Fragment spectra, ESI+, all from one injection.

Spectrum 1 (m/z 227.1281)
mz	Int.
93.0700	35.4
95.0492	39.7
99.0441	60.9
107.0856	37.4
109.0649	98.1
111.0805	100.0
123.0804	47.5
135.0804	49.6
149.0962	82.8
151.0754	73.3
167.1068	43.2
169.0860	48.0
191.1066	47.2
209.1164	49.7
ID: Likely formula C12H18O4 ([M+H]+, ion C12H19O4+). Estimated probability 0.83. RT = 3.1 min.
Peak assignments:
- 93.0700: C7H9+
- 95.0492: C6H7O+
- 99.0441: C5H7O2+
- 107.0856: C8H11+
- 109.0649: C7H9O+
- 111.0805: C7H11O+
- 151.0754: C9H11O2+
- 167.1068: C10H15O2+
- 169.0860: C9H13O3+
- 191.1066: C12H15O2+
- 209.1164: C12H17O3+

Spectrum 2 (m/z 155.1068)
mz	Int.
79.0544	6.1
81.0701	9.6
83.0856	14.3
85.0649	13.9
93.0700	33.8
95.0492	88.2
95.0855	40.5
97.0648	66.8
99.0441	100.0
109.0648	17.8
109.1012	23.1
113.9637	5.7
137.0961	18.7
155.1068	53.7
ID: Ion formula C9H15O2+; adduct and structure open. Possibly formed in the source. Estimated probability 1.00. RT = 3.1 min.
Peak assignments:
- 79.0544: C6H7+
- 81.0701: C6H9+
- 83.0856: C6H11+
- 85.0649: C5H9O+
- 93.0700: C7H9+
- 95.0492: C6H7O+
- 95.0855: C7H11+
- 97.0648: C6H9O+
- 99.0441: C5H7O2+
- 109.0648: C7H9O+
- 109.1012: C8H13+
- 137.0961: C9H13O+
- 155.1068: precursor

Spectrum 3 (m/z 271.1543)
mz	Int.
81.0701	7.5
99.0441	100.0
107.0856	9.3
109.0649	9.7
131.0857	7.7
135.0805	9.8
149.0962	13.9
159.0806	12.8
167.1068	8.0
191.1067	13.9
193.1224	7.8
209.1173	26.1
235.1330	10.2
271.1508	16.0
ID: Ion formula C14H23O5+; adduct and structure open. Estimated probability 1.00. RT = 3.1 min.
Peak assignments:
- 81.0701: C6H9+
- 99.0441: C5H7O2+
- 107.0856: C8H11+
- 109.0649: C7H9O+
- 131.0857: C10H11+
- 159.0806: C11H11O+
- 167.1068: C10H15O2+
- 191.1067: C12H15O2+
- 193.1224: C12H17O2+
- 209.1173: C12H17O3+
- 235.1330: C14H19O3+

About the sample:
Source given for the study: environmental samples
Instrument: Q Exactive
Study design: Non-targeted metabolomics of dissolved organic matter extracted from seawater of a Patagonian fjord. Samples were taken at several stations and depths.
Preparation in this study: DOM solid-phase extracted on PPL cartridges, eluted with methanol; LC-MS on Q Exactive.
Setting: water depth 10 m
Material: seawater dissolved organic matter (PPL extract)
Extract: PPL solid-phase extraction, methanol
Dataset: DOM - Patagonia Fjord
